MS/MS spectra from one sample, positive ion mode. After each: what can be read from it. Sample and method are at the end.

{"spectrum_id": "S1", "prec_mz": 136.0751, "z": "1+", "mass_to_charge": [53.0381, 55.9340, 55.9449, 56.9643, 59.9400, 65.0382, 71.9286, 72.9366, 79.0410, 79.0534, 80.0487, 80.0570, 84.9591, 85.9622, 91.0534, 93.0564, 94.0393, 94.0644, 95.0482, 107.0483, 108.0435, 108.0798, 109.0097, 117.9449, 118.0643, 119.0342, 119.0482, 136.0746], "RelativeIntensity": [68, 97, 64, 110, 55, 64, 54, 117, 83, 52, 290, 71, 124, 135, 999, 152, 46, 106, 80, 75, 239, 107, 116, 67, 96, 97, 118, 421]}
Ion formula C8H10NO+; adduct and structure open. Eluted at 126 s.
Fragment ions: 53.0381: C4H5+ loss of C4H5NO; 65.0382: C5H5+ loss of C3H5NO; 79.0534: C6H7+ loss of C2H3NO; 80.0487: C5H6N+ loss of C3H4O; 91.0534: C7H7+ loss of CH3NO; 94.0644: C6H8N+ loss of C2H2O; 95.0482: C6H7O+ loss of C2H3N; 107.0483: C7H7O+ loss of CH3N; 108.0435: C6H6NO+ loss of C2H4; 108.0798: C7H10N+ loss of CO; 118.0643: C8H8N+ loss of H2O; 119.0482: C8H7O+ loss of NH3; 136.0746: C8H10NO+ precursor

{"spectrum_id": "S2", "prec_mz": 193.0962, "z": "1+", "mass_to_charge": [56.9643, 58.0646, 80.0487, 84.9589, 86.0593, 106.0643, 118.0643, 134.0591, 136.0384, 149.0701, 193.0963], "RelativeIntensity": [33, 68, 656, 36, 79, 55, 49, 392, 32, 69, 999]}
[M+H]+ of 3-Hydroxycotinine (C10H12N2O2); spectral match. CN1C(=O)C(O)CC1c1cccnc1 Isomers are not excluded. Eluted at 127 s.
Fragment ions: 58.0646: C3H8N+ loss of C7H5NO2; 80.0487: C5H6N+ (*c1cccnc1); 86.0593: C4H8NO+ loss of C6H5NO; 106.0643: C7H8N+ loss of C3H5NO2; 118.0643: C8H8N+ loss of C2H5NO2; 134.0591: C8H8NO+ loss of C2H5NO; 136.0384: C7H6NO2+ loss of C3H7N; 149.0701: C8H9N2O+ loss of C2H4O; 193.0963: C10H13N2O2+ precursor

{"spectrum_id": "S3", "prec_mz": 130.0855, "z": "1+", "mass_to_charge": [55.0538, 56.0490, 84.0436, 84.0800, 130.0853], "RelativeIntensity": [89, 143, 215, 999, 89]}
Ion formula C6H12NO2+; adduct and structure open. Eluted at 127 s.
Fragment ions: 55.0538: C4H7+ loss of C2H5NO2; 56.0490: C3H6N+ loss of C3H6O2; 84.0436: C4H6NO+ loss of C2H6O; 84.0800: C5H10N+ loss of CH2O2; 130.0853: C6H12NO2+ precursor

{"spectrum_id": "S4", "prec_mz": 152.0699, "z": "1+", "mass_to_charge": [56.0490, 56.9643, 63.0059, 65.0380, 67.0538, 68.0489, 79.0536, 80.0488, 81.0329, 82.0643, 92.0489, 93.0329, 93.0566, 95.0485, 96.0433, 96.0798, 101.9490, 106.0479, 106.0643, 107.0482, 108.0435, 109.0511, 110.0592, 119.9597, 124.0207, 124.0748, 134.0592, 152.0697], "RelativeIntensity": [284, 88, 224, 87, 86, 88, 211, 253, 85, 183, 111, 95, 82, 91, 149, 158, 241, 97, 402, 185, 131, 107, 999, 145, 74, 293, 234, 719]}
Ion formula C8H10NO2+; adduct and structure open. Eluted at 128 s.
Fragment ions: 56.0490: C3H6N+ loss of C5H4O2; 65.0380: C5H5+ loss of C3H5NO2; 67.0538: C5H7+ loss of C3H3NO2; 68.0489: C4H6N+ loss of C4H4O2; 79.0536: C6H7+ loss of C2H3NO2; 80.0488: C5H6N+ loss of C3H4O2; 81.0329: C5H5O+ loss of C3H5NO; 82.0643: C5H8N+ loss of C3H2O2; 92.0489: C6H6N+ loss of C2H4O2; 93.0329: C6H5O+ loss of C2H5NO; 95.0485: C6H7O+ loss of C2H3NO; 96.0433: C5H6NO+ loss of C3H4O; 96.0798: C6H10N+ loss of C2O2; 106.0643: C7H8N+ loss of CH2O2; 107.0482: C7H7O+ loss of CH3NO; 108.0435: C6H6NO+ loss of C2H4O; 109.0511: C6H7NO+•; 110.0592: C6H8NO+ loss of C2H2O; 124.0748: C7H10NO+ loss of CO; 134.0592: C8H8NO+ loss of H2O; 152.0697: C8H10NO2+ precursor

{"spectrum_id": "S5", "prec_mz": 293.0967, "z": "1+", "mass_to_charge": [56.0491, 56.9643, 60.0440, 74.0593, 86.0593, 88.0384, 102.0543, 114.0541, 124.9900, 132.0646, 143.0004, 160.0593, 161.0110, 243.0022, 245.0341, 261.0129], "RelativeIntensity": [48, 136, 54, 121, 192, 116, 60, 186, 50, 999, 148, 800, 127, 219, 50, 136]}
C10H16N2O8, seen as [M+H]+; assigned to EDTA, O=C(O)CN(CCN(CC(=O)O)CC(=O)O)CC(=O)O. Likely class: Carboxylic acids and derivatives. Eluted at 140 s.
Possible structures for C10H16N2O8 [M+H]+ (probability): EDTA, O=C(O)CN(CCN(CC(=O)O)CC(=O)O)CC(=O)O, p=0.90; something else, p=0.10
Fragment ions: 56.0491: C3H6N+; 60.0440: C2H6NO+; 74.0593: C3H8NO+; 86.0593: C4H8NO+; 88.0384: C3H6NO2+; 102.0543: C4H8NO2+ loss of C6H9NO6; 114.0541: C5H8NO2+ loss of C5H9NO6; 132.0646: C5H10NO3+ loss of C5H7NO5; 160.0593: C6H10NO4+ (*CCN(CC(=O)O)CC(=O)O)

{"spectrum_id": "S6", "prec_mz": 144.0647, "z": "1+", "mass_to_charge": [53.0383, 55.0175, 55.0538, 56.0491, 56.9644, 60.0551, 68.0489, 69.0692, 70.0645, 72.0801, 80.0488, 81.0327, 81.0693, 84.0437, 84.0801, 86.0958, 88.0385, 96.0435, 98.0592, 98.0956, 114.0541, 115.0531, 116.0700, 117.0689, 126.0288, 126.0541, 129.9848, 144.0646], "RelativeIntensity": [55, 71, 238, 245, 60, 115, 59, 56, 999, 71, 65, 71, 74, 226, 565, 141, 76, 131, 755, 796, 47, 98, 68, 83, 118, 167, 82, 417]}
Ion formula C6H10NO3+; adduct and structure open. Eluted at 141 s.
Fragment ions: 53.0383: C4H5+ loss of C2H5NO3; 55.0175: C3H3O+ loss of C3H7NO2; 55.0538: C4H7+ loss of C2H3NO3; 56.0491: C3H6N+ loss of C3H4O3; 68.0489: C4H6N+ loss of C2H4O3; 69.0692: C5H9+ loss of CHNO3; 70.0645: C4H8N+ loss of C2H2O3; 72.0801: C4H10N+ loss of C2O3; 80.0488: C5H6N+ loss of CH2O2 + H2O; 81.0327: C5H5O+ loss of CH5NO2; 84.0437: C4H6NO+ loss of C2H4O2; 88.0385: C3H6NO2+ loss of C3H4O; 96.0435: C5H6NO+ loss of CH4O2; 98.0592: C5H8NO+ loss of CH2O2; 114.0541: C5H8NO2+ loss of CH2O; 116.0700: C5H10NO2+ loss of CO; 126.0541: C6H8NO2+ loss of H2O; 144.0646: C6H10NO3+ precursor

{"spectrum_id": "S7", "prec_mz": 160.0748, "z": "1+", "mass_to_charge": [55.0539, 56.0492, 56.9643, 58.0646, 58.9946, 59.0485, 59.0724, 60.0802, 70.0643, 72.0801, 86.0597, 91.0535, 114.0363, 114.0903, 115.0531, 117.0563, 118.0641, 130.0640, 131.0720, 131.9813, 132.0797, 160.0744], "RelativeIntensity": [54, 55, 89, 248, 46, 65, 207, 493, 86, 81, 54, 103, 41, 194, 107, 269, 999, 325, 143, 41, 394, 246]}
Formula C10H9NO, ion [M+H]+. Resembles Indole-3-acetaldehyde (O=CCc1c[nH]c2ccccc12) but not peak for peak; possibly an isomer. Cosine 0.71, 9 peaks. Eluted at 146 s.
Fragment ions: 91.0535: C7H7+ loss of C3H3NO; 115.0531: C9H7+ loss of CH3NO; 117.0563: C8H7N+•; 118.0641: C8H8N+ loss of C2H2O; 130.0640: C9H8N+ loss of CH2O; 131.0720: C9H9N+•; 132.0797: C9H10N+ loss of CO; 160.0744: C10H10NO+ precursor

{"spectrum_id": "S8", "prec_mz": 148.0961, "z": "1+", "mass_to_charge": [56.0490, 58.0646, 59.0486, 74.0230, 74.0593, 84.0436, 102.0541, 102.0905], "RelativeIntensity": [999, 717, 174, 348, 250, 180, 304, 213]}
Ion formula C6H14NO3+; adduct and structure open. Eluted at 150 s.
Fragment ions: 56.0490: C3H6N+ loss of C3H8O3; 58.0646: C3H8N+ loss of C3H6O3; 59.0486: C3H7O+ loss of C3H7NO2; 74.0230: C2H4NO2+ loss of C4H10O; 74.0593: C3H8NO+ loss of C3H6O2; 84.0436: C4H6NO+ loss of C2H8O2; 102.0541: C4H8NO2+ loss of C2H6O; 102.0905: C5H12NO+ loss of CH2O2

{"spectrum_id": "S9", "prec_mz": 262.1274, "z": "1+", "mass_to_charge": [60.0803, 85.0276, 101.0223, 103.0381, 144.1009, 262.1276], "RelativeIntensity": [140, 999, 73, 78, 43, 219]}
Lipid CAR 4:1;O2 (C11H19NO6, [M+H]+), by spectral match. The places of the oxygens and of any double bond are not determined. Class: acylcarnitine. Eluted at 153 s.
Fragment ions: 60.0803: C3H10N+; 85.0276: C4H5O2+ loss of C7H15NO4; 101.0223: C4H5O3+ loss of C7H15NO3; 103.0381: C4H7O3+ loss of C7H13NO3; 144.1009: C7H14NO2+ loss of C4H6O4; 262.1276: C11H20NO6+ precursor

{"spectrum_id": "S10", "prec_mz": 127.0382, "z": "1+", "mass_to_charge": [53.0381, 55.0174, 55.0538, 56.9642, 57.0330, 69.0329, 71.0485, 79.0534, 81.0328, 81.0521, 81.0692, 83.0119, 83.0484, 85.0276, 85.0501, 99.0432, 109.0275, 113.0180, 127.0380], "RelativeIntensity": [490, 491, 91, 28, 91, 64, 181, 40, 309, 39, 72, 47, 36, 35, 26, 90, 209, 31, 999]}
Ion formula C6H7O3+; adduct and structure open. Eluted at 160 s.
Fragment ions: 53.0381: C4H5+ loss of C2H2O3; 55.0174: C3H3O+ loss of C3H4O2; 55.0538: C4H7+ loss of C2O3; 57.0330: C3H5O+ loss of C3H2O2; 69.0329: C4H5O+ loss of C2H2O2; 71.0485: C4H7O+ loss of C2O2; 81.0328: C5H5O+ loss of CH2O2; 83.0119: C4H3O2+ loss of C2H4O; 83.0484: C5H7O+ loss of CO2; 85.0276: C4H5O2+ loss of C2H2O; 99.0432: C5H7O2+ loss of CO; 109.0275: C6H5O2+ loss of H2O; 127.0380: C6H7O3+ precursor

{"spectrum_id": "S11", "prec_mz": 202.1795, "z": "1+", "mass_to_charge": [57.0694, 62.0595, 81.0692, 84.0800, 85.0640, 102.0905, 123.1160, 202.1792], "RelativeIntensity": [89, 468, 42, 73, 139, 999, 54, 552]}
Putatively 4-Hydroxy-1-(2-hydroxyethyl)-2,2,6,6-tetramethylpiperidine (C11H23NO2, [M+H]+): CC1(C)CC(O)CC(C)(C)N1CCO. Eluted at 161 s.
Fragment ions: 57.0694: C4H9+ loss of C7H15NO2; 62.0595: C2H8NO+ loss of C9H16O; 81.0692: C6H9+ loss of C5H15NO2; 84.0800: C5H10N+ tetrahydropyridinium (piperidine type); 85.0640: C5H9O+ loss of C6H15NO; 102.0905: C5H12NO+ loss of C6H12O; 123.1160: C9H15+ loss of C2H9NO2; 202.1792: C11H24NO2+ precursor

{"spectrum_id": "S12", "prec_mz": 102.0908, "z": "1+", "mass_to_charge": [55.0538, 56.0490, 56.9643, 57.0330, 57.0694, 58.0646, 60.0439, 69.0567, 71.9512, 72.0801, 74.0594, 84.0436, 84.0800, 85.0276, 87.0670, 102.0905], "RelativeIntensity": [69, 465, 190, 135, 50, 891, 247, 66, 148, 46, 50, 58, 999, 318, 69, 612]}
Ion formula C5H12NO+; adduct and structure open. Possibly formed in the source. Eluted at 163 s.
Fragment ions: 55.0538: C4H7+ loss of CH5NO; 56.0490: C3H6N+ loss of C2H6O; 57.0330: C3H5O+ loss of C2H7N; 57.0694: C4H9+ loss of CH3NO; 58.0646: C3H8N+ loss of C2H4O; 60.0439: C2H6NO+ loss of C3H6; 72.0801: C4H10N+ loss of CH2O; 74.0594: C3H8NO+ loss of C2H4; 84.0800: C5H10N+ loss of H2O; 102.0905: C5H12NO+ precursor

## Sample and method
Organism or sample type: Homo sapiens
Mass spectrometer: Orbitrap Fusion Lumos
Sample: method: C18 HSS T3, positive mode; material: plasma (NIST RM 8231 suite); group: suite 3 material A; extract: cold ethanol protein precipitation
Title: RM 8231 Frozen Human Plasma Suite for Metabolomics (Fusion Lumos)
